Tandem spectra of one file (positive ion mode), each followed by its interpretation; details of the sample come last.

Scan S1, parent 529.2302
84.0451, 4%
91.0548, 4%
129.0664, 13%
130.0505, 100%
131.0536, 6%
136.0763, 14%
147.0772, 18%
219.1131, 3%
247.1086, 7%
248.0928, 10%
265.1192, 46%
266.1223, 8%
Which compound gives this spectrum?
Ion formula C26H33N4O8+; adduct and structure open. Likely class: Carboxylic acids and derivatives. Estimated probability 1.00. RT = 120 s.
Possible structures for C13H16N2O4 [2M+H]+ (probability): Phenylacetylglutamine, NC(=O)CCC(NC(=O)Cc1ccccc1)C(=O)O (30%) | not listed (70%)
Annotated peaks: m/z 129.0664 C5H9N2O2+ | m/z 130.0505 C5H8NO3+ | m/z 136.0763 C8H10NO+ | m/z 147.0772 C5H11N2O3+ | m/z 247.1086 C13H15N2O3+ | m/z 248.0928 C13H14NO4+ | m/z 265.1192 C13H17N2O4+

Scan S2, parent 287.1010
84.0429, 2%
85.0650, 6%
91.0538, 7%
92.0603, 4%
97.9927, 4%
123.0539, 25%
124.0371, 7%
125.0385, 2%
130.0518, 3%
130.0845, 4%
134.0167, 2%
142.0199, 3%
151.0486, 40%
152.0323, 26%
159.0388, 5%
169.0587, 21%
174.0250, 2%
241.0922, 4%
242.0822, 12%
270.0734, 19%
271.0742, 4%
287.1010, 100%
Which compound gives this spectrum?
[M+Na]+ of C13H16N2O4: Phenylacetylglutamine, NC(=O)CCC(NC(=O)Cc1ccccc1)C(=O)O. Likely class: Carboxylic acids and derivatives. Estimated probability 0.94. RT = 122 s.
Possible structures for C13H16N2O4 [M+Na]+ (probability): Phenylacetylglutamine, NC(=O)CCC(NC(=O)Cc1ccccc1)C(=O)O (94%) | not listed (6%)
Annotated peaks: m/z 84.0429 C2H7NNaO+ | m/z 85.0650 C5H9O+ | m/z 91.0538 C7H7+ benzyl/tropylium | m/z 123.0539 C4H8N2NaO+ (C9H8O3 lost) | m/z 124.0371 C4H7NNaO2+ (C9H9NO2 lost) | m/z 151.0486 C5H8N2NaO2+ (C8H8O2 lost) | m/z 152.0323 C5H7NNaO3+ (C8H9NO lost) | m/z 159.0388 C3H8N2NaO4+ (C10H8 lost) | m/z 169.0587 C5H10N2NaO3+ (C8H6O lost) | m/z 270.0734 C13H13NNaO4+ (NH3 lost) | m/z 287.1010 precursor

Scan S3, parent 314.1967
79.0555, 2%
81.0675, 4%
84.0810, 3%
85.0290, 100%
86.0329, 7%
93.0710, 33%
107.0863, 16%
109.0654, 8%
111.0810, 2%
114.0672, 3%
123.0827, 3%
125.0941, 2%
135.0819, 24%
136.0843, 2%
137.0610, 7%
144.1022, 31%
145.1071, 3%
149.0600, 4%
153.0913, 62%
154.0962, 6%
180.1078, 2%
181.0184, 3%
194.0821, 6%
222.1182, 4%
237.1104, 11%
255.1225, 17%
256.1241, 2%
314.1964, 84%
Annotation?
Fragments are those of a acylcarnitine. Mass fits CAR 9:2;O, C16H27NO5, as [M+H]+. RT = 130 s.
Annotated peaks: m/z 85.0290 C4H5O2+ | m/z 93.0710 C7H9+ | m/z 107.0863 C8H11+ | m/z 109.0654 C7H9O+ | m/z 135.0819 C9H11O+ (C7H17NO4 lost) | m/z 137.0610 C8H9O2+ (C8H19NO3 lost) | m/z 144.1022 C7H14NO2+ (C9H14O3 lost) | m/z 153.0913 C9H13O2+ (C7H15NO3 lost) | m/z 255.1225 C13H19O5+ (C3H9N lost) | m/z 314.1964 precursor

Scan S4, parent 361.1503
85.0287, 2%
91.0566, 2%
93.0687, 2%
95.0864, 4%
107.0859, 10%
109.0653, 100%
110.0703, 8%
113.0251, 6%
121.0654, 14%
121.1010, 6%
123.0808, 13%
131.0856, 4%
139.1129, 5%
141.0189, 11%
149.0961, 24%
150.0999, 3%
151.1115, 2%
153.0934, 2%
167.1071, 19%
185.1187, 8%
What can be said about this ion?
Likely formula C16H24O9 ([M+H]+, ion C16H25O9+). Estimated probability 0.95. RT = 134 s.
Annotated peaks: m/z 95.0864 C7H11+ | m/z 107.0859 C8H11+ | m/z 109.0653 C7H9O+ | m/z 121.0654 C8H9O+ | m/z 121.1010 C9H13+ | m/z 123.0808 C8H11O+ | m/z 139.1129 C9H15O+ | m/z 141.0189 C6H5O4+ | m/z 149.0961 C10H13O+ | m/z 167.1071 C10H15O2+ (C6H10O7 lost) | m/z 185.1187 C10H17O3+ (C6H8O6 lost)

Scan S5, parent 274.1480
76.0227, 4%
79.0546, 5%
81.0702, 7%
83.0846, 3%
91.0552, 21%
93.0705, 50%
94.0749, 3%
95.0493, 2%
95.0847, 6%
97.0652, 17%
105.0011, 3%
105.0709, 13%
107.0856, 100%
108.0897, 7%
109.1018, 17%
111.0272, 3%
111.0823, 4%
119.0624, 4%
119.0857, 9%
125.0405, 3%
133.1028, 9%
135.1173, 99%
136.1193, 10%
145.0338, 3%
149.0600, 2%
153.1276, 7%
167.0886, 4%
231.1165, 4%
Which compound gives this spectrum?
Ion formula C13H24NO3S+; adduct and structure open. Estimated probability 0.99. RT = 136 s.
Annotated peaks: m/z 76.0227 C2H6NS+ (C11H18O3 lost) | m/z 79.0546 C6H7+ (C7H17NO3S lost) | m/z 81.0702 C6H9+ (C7H15NO3S lost) | m/z 91.0552 C7H7+ (C6H17NO3S lost) | m/z 93.0705 C7H9+ (C6H15NO3S lost) | m/z 97.0652 C6H9O+ (C7H15NO2S lost) | m/z 105.0709 C8H9+ (C5H15NO3S lost) | m/z 107.0856 C8H11+ (C5H13NO3S lost) | m/z 109.1018 C8H13+ (C5H11NO3S lost) | m/z 119.0857 C9H11+ (C4H13NO3S lost) | m/z 135.1173 C10H15+ (C3H9NO3S lost) | m/z 153.1276 C10H17O+ (C3H7NO2S lost) | m/z 167.0886 C10H15S+ (C3H9NO3 lost)

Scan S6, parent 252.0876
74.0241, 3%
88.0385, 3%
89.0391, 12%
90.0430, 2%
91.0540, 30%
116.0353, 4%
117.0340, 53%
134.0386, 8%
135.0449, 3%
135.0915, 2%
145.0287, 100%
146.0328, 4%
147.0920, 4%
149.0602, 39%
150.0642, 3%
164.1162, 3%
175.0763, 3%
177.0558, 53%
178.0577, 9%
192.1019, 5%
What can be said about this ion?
Ion formula C12H14NO5+; adduct and structure open. Estimated probability 0.99. RT = 139 s.
Annotated peaks: m/z 89.0391 C7H5+ (C5H9NO5 lost) | m/z 91.0540 C7H7+ (C5H7NO5 lost) | m/z 117.0340 C8H5O+ (C4H9NO4 lost) | m/z 145.0287 C9H5O2+ (C3H9NO3 lost) | m/z 149.0602 C9H9O2+ (C3H5NO3 lost) | m/z 177.0558 C10H9O3+ (C2H5NO2 lost)

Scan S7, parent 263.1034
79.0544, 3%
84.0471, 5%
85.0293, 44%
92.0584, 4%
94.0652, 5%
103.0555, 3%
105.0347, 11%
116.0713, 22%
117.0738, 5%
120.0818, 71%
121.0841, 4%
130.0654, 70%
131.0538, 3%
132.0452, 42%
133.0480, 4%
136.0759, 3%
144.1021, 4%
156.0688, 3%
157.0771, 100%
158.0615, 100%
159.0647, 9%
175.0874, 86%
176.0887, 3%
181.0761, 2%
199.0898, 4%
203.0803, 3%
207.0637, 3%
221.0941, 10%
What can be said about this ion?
Likely formula C13H14N2O4 ([M+H]+, ion C13H15N2O4+). Estimated probability 0.96. RT = 142 s.
Possible structures for C13H14N2O4 [M+H]+ (probability): 2-acetamido-3-(2-oxo-1,3-dihydroindol-3-yl)propanoic acid, CC(=O)NC(CC1C(=O)Nc2ccccc21)C(=O)O (30%) | CC(=O)N1C(C(=O)O)CC2(O)c3ccccc3NC12 (15%) | not listed (55%)
Annotated peaks: m/z 85.0293 C4H5O2+ (C9H10N2O2 lost) | m/z 94.0652 C6H8N+ (C7H7NO4 lost) | m/z 105.0347 C7H5O+ (C6H10N2O3 lost) | m/z 116.0713 C5H10NO2+ (C8H5NO2 lost) | m/z 120.0818 C8H10N+ (C5H5NO4 lost) | m/z 130.0654 C9H8N+ (C4H7NO4 lost) | m/z 132.0452 C8H6NO+ (C5H9NO3 lost) | m/z 157.0771 C10H9N2+ (C3H6O4 lost) | m/z 158.0615 C10H8NO+ (C3H7NO3 lost) | m/z 175.0874 C10H11N2O+ (C3H4O3 lost)

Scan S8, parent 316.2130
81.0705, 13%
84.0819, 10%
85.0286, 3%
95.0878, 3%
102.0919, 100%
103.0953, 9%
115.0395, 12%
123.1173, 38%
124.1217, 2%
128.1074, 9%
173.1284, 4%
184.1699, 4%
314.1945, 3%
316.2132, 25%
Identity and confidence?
Likely formula C16H29NO5 ([M+H]+, ion C16H30NO5+). Likely class: Fatty Acyls. Estimated probability 0.90. RT = 147 s.
Possible structures for C16H29NO5 [M+H]+ (probability): COC(=O)CCC(=O)OCCN1C(C)(C)CC(O)CC1(C)C (11%) | CC1(C)CC(OC(=O)CCCC(=O)O)CC(C)(C)N1CCO (in silico) (3%) | COC(=O)CCC(=O)OC1CC(C)(C)N(CCO)C(C)(C)C1 (in silico) (3%) | not listed (83%)
Annotated peaks: m/z 81.0705 C6H9+ | m/z 84.0819 C5H10N+ | m/z 102.0919 C5H12NO+ | m/z 115.0395 C5H7O3+ | m/z 123.1173 C9H15+ (C7H15NO5 lost) | m/z 128.1074 C7H14NO+ (C9H16O4 lost) | m/z 184.1699 C11H22NO+ (C5H8O4 lost) | m/z 316.2132 precursor

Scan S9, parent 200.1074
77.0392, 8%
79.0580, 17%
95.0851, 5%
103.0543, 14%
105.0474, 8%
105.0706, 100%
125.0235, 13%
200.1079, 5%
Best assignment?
Ion formula C13H14NO+; adduct and structure open. Estimated probability 0.99. RT = 153 s.
Annotated peaks: m/z 77.0392 C6H5+ (C7H9NO lost) | m/z 95.0851 C7H11+ (C6H3NO lost) | m/z 103.0543 C8H7+ (C5H7NO lost) | m/z 105.0706 C8H9+ (C5H5NO lost) | m/z 200.1079 precursor

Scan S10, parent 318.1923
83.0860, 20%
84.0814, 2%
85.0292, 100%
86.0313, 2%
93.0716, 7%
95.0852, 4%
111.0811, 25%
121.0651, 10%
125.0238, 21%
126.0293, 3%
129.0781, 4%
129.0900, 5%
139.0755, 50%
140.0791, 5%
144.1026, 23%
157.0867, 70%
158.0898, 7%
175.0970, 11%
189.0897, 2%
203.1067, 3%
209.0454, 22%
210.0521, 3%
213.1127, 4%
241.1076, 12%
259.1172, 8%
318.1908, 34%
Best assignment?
Fragments are those of a acylcarnitine. Mass fits CAR 8:1;O2, C15H27NO6, as [M+H]+. RT = 158 s.
Annotated peaks: m/z 83.0860 C6H11+ | m/z 85.0292 C4H5O2+ | m/z 111.0811 C7H11O+ | m/z 121.0651 C8H9O+ (C7H19NO5 lost) | m/z 125.0238 C6H5O3+ (C9H23NO3 lost) | m/z 139.0755 C8H11O2+ (C7H17NO4 lost) | m/z 144.1026 C7H14NO2+ (C8H14O4 lost) | m/z 157.0867 C8H13O3+ (C7H15NO3 lost) | m/z 175.0970 C8H15O4+ (C7H13NO2 lost) | m/z 213.1127 C11H17O4+ (C4H11NO2 lost) | m/z 241.1076 C12H17O5+ (C3H11NO lost) | m/z 318.1908 precursor

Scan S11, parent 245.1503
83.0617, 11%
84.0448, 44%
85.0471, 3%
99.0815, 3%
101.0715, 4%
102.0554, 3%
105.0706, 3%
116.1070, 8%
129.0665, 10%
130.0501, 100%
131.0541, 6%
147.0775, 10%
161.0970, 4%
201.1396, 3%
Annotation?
[M+H]+ of C11H20N2O4; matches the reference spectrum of CCCCCC(=O)NC(CCC(N)=O)C(=O)O. RT = 163 s.
Annotated peaks: m/z 84.0448 C4H6NO+ (C7H15NO3 lost) | m/z 99.0815 C6H11O+ (C5H10N2O3 lost) | m/z 101.0715 C4H9N2O+ (C7H12O3 lost) | m/z 102.0554 C4H8NO2+ (C7H13NO2 lost) | m/z 116.1070 C6H14NO+ (C5H7NO3 lost) | m/z 129.0665 C5H9N2O2+ (C6H12O2 lost) | m/z 130.0501 C5H8NO3+ (C6H13NO lost) | m/z 147.0775 C5H11N2O3+ (C6H10O lost)

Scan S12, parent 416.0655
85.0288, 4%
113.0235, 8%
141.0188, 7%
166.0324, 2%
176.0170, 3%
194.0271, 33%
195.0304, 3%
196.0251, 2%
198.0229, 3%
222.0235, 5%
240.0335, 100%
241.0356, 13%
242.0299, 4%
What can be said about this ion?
Ion formula C16H18NO10S+; adduct and structure open. Estimated probability 0.96. RT = 166 s.
Annotated peaks: m/z 85.0288 C4H5O2+ | m/z 113.0235 C5H5O3+ | m/z 141.0188 C6H5O4+ | m/z 194.0271 C9H8NO2S+ | m/z 222.0235 C10H8NO3S+ (C6H10O7 lost) | m/z 240.0335 C10H10NO4S+ (C6H8O6 lost) | m/z 242.0299 C9H8NO7+ (C7H10O3S lost)

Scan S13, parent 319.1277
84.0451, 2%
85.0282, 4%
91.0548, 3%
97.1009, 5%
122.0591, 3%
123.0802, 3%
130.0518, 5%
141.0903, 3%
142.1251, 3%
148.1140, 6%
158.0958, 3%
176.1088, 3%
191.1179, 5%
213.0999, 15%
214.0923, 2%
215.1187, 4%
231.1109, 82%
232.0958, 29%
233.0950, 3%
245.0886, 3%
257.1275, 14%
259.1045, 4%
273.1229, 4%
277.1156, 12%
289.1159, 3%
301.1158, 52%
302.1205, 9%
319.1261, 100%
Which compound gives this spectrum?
Likely formula C14H20N2O5 ([M+Na]+, ion C14H20N2NaO5+). Estimated probability 0.90. RT = 167 s.
Possible structures for C14H20N2O5 [M+Na]+ (probability): CC(=O)NC(CCCCn1c(C=O)ccc1CO)C(=O)O (in silico) (20%) | CC=CC1CC(C(=O)O)N2C(=O)CC(O)C(NC(C)=O)C12 (7%) | not listed (73%)
Annotated peaks: m/z 85.0282 C4H5O2+ | m/z 97.1009 C7H13+ | m/z 191.1179 C11H15N2O+ (C3H5NaO4 lost) | m/z 213.0999 C11H14N2NaO+ (C3H6O4 lost) | m/z 215.1187 C13H15N2O+ (CH5NaO4 lost) | m/z 231.1109 C11H16N2NaO2+ (C3H4O3 lost) | m/z 232.0958 C11H15NNaO3+ (C3H5NO2 lost) | m/z 257.1275 C13H18N2NaO2+ (CH2O3 lost) | m/z 273.1229 C13H18N2NaO3+ (CH2O2 lost) | m/z 277.1156 C12H18N2NaO4+ (C2H2O lost) | m/z 301.1158 C14H18N2NaO4+ (H2O lost) | m/z 319.1261 precursor

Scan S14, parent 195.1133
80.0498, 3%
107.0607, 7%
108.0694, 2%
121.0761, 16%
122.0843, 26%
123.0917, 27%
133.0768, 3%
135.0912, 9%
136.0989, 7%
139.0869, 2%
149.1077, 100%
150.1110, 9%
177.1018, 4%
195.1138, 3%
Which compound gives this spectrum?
Likely formula C10H14N2O2 ([M+H]+, ion C10H15N2O2+). Likely class: Diazines. Estimated probability 0.96. RT = 169 s.
Possible structures for C10H14N2O2 [M+H]+ (probability): 4-(5,6-dimethylpyrazin-2-yl)butanoic acid, Cc1ncc(CCCC(=O)O)nc1C (10%) | Cc1cnc(C)c(CCCC(=O)O)n1 (in silico) (7%) | Cc1cnc(CCCC(=O)O)c(C)n1 (in silico) (4%) | not listed (79%)
Annotated peaks: m/z 107.0607 C6H7N2+ (C4H8O2 lost) | m/z 121.0761 C7H9N2+ (C3H6O2 lost) | m/z 122.0843 C7H10N2+• | m/z 123.0917 C7H11N2+ (C3H4O2 lost) | m/z 149.1077 C9H13N2+ (CH2O2 lost) | m/z 195.1138 precursor

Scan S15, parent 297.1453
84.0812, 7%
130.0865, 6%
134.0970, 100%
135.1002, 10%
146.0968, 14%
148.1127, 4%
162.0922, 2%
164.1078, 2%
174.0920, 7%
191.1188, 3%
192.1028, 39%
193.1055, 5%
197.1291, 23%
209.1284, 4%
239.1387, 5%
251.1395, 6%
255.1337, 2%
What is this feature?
Likely formula C14H20N2O5 ([M+H]+, ion C14H21N2O5+). Likely class: Carboxylic acids and derivatives. Estimated probability 0.97. RT = 184 s.
Possible structures for C14H20N2O5 [M+H]+ (probability): CC(=O)NC(CCCCn1cccc1C(=O)CO)C(=O)O (in silico) (11%) | CC(=O)NC(CCCCn1c(C=O)ccc1CO)C(=O)O (in silico) (3%) | not listed (86%)
Annotated peaks: m/z 84.0812 C5H10N+ | m/z 130.0865 C6H12NO2+ (C8H9NO3 lost) | m/z 134.0970 C9H12N+ (C5H9NO5 lost) | m/z 146.0968 C10H12N+ (C4H9NO5 lost) | m/z 174.0920 C11H12NO+ (C3H9NO4 lost) | m/z 192.1028 C11H14NO2+ (C3H7NO3 lost) | m/z 197.1291 C10H17N2O2+ (C4H4O3 lost) | m/z 209.1284 C11H17N2O2+ (C3H4O3 lost) | m/z 239.1387 C12H19N2O3+ (C2H2O2 lost) | m/z 251.1395 C13H19N2O3+ (CH2O2 lost)

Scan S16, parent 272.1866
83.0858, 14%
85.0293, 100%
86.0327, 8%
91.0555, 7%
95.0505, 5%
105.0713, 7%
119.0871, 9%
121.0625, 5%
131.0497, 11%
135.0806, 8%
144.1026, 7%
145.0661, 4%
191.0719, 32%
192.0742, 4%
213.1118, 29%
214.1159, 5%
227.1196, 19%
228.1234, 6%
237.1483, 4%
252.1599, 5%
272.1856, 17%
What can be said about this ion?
Fragments are those of a acylcarnitine. Mass fits CAR 7:1, C14H25NO4, as [M+H]+. RT = 186 s.
Annotated peaks: m/z 83.0858 C6H11+ (C8H15NO4 lost) | m/z 85.0293 C4H5O2+ (C10H21NO2 lost) | m/z 91.0555 C7H7+ (C7H19NO4 lost) | m/z 95.0505 C6H7O+ (C8H19NO3 lost) | m/z 131.0497 C9H7O+ (C5H19NO3 lost) | m/z 135.0806 C9H11O+ (C5H15NO3 lost) | m/z 144.1026 C7H14NO2+ (C7H12O2 lost) | m/z 145.0661 C10H9O+ (C4H17NO3 lost) | m/z 237.1483 C14H21O3+ (H2O + NH3 lost) | m/z 272.1856 precursor

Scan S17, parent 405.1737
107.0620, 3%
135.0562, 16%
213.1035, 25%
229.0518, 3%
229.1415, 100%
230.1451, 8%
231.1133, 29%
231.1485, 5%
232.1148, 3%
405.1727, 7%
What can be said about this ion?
Unassigned. RT = 186 s

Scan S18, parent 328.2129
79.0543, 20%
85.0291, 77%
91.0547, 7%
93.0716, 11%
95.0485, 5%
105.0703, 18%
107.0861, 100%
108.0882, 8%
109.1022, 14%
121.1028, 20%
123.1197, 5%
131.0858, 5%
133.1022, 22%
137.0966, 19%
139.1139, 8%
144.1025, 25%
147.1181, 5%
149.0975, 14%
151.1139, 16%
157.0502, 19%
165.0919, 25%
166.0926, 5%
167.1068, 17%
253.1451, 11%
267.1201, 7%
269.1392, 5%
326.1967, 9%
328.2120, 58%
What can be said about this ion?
acylcarnitine; CAR 10:2;O; C17H29NO5; [M+H]+. The places of the oxygens and of any double bond are not determined. RT = 189 s.
Annotated peaks: m/z 79.0543 C6H7+ | m/z 85.0291 C4H5O2+ | m/z 91.0547 C7H7+ | m/z 95.0485 C6H7O+ | m/z 105.0703 C8H9+ | m/z 107.0861 C8H11+ | m/z 109.1022 C8H13+ | m/z 131.0858 C10H11+ (C7H19NO5 lost) | m/z 133.1022 C10H13+ (C7H17NO5 lost) | m/z 137.0966 C9H13O+ (C8H17NO4 lost) | m/z 144.1025 C7H14NO2+ (C10H16O3 lost) | m/z 147.1181 C11H15+ (C6H15NO5 lost) | m/z 149.0975 C10H13O+ (C7H17NO4 lost) | m/z 157.0502 C7H9O4+ (C10H21NO lost) | m/z 165.0919 C10H13O2+ (C7H17NO3 lost) | m/z 167.1068 C10H15O2+ (C7H15NO3 lost) | m/z 253.1451 C14H21O4+ (C3H9NO lost) | m/z 269.1392 C14H21O5+ (C3H9N lost) | m/z 328.2120 precursor

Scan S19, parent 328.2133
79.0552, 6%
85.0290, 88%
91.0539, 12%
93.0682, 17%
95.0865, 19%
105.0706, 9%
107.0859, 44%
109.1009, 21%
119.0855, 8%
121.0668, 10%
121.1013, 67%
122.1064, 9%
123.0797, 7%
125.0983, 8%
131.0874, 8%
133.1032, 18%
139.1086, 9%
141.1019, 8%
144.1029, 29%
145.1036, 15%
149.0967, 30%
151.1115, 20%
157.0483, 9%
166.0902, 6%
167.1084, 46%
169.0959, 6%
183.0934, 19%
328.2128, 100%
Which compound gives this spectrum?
Level 3: CAR 10:2;O | C17H29NO5 | [M+H]+. RT = 191 s.
Annotated peaks: m/z 79.0552 C6H7+ | m/z 85.0290 C4H5O2+ | m/z 91.0539 C7H7+ | m/z 95.0865 C7H11+ | m/z 105.0706 C8H9+ | m/z 107.0859 C8H11+ | m/z 109.1009 C8H13+ | m/z 119.0855 C9H11+ | m/z 121.1013 C9H13+ | m/z 144.1029 C7H14NO2+ (C10H16O3 lost) | m/z 149.0967 C10H13O+ (C7H17NO4 lost) | m/z 151.1115 C10H15O+ (C7H15NO4 lost) | m/z 328.2128 precursor

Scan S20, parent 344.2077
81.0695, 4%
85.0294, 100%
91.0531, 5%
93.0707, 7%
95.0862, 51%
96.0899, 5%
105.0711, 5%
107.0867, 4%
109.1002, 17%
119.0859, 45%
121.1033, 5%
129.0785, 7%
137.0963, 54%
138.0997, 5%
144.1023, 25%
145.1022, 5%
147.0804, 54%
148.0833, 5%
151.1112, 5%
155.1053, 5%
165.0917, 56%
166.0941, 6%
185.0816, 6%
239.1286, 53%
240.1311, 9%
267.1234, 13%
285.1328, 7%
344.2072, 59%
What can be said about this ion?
Fragments are those of a acylcarnitine. Mass fits CAR 10:2;O2, C17H29NO6, as [M+H]+. RT = 197 s.
Annotated peaks: m/z 81.0695 C6H9+ | m/z 85.0294 C4H5O2+ | m/z 93.0707 C7H9+ | m/z 95.0862 C7H11+ | m/z 105.0711 C8H9+ | m/z 107.0867 C8H11+ | m/z 119.0859 C9H11+ | m/z 137.0963 C9H13O+ | m/z 144.1023 C7H14NO2+ | m/z 145.1022 C11H13+ (C6H17NO6 lost) | m/z 147.0804 C10H11O+ (C7H19NO5 lost) | m/z 165.0917 C10H13O2+ (C7H17NO4 lost) | m/z 185.0816 C9H13O4+ (C8H17NO2 lost) | m/z 239.1286 C13H19O4+ (C4H11NO2 lost) | m/z 267.1234 C14H19O5+ (C3H11NO lost) | m/z 344.2072 precursor

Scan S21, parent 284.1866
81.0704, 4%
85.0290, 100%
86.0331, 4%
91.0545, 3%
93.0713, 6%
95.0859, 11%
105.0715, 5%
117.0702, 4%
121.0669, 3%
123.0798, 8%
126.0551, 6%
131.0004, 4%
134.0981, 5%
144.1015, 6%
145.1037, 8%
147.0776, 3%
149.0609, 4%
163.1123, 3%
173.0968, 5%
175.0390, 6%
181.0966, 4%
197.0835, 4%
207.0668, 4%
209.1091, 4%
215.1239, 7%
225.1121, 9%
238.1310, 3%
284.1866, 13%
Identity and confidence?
acylcarnitine; CAR 8:2; C15H25NO4; [M+H]+. RT = 197 s.
Annotated peaks: m/z 85.0290 C4H5O2+ (C11H21NO2 lost) | m/z 95.0859 C7H11+ (C8H15NO4 lost) | m/z 126.0551 C6H8NO2+ (C9H18O2 lost) | m/z 144.1015 C7H14NO2+ (C8H12O2 lost) | m/z 173.0968 C12H13O+ (C3H13NO3 lost) | m/z 225.1121 C12H17O4+ (C3H9N lost) | m/z 284.1866 precursor

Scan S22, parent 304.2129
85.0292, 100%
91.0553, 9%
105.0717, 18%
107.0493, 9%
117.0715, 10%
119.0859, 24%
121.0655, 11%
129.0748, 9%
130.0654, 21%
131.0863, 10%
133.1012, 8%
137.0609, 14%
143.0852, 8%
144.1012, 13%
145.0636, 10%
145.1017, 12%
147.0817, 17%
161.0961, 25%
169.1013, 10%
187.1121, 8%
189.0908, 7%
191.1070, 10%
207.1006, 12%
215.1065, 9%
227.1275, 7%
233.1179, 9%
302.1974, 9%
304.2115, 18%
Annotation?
CAR 8:0;O, C15H29NO5, [M+H]+; acylcarnitine by its class-specific fragments. RT = 201 s.
Annotated peaks: m/z 85.0292 C4H5O2+ | m/z 91.0553 C7H7+ | m/z 107.0493 C7H7O+ (C8H23NO4 lost) | m/z 119.0859 C9H11+ (C6H19NO5 lost) | m/z 121.0655 C8H9O+ (C7H21NO4 lost) | m/z 130.0654 C9H8N+ (C6H22O5 lost) | m/z 131.0863 C10H11+ (C5H19NO5 lost) | m/z 133.1012 C10H13+ (C5H17NO5 lost) | m/z 137.0609 C8H9O2+ (C7H21NO3 lost) | m/z 143.0852 C11H11+ (C4H19NO5 lost) | m/z 145.1017 C11H13+ (C4H17NO5 lost) | m/z 147.0817 C10H11O+ (C5H19NO4 lost) | m/z 161.0961 C11H13O+ (C4H17NO4 lost) | m/z 187.1121 C13H15O+ (C2H15NO4 lost) | m/z 191.1070 C12H15O2+ (C3H15NO3 lost) | m/z 227.1275 C12H19O4+ (C3H11NO lost) | m/z 304.2115 precursor

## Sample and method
Sample origin: Homo sapiens
Instrument: maXis
Study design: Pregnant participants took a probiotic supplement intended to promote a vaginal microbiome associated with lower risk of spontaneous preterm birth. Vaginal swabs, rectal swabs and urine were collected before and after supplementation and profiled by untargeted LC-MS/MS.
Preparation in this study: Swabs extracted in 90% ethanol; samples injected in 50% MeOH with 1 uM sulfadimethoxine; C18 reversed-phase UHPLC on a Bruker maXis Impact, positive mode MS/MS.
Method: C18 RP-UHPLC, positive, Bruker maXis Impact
Material: urine
Clinical group: pregnant
Treatment: before probiotic supplement
Data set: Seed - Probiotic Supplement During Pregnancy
Tags: vaginal swabs, rectal swabs, urine, probiotic, pregnant
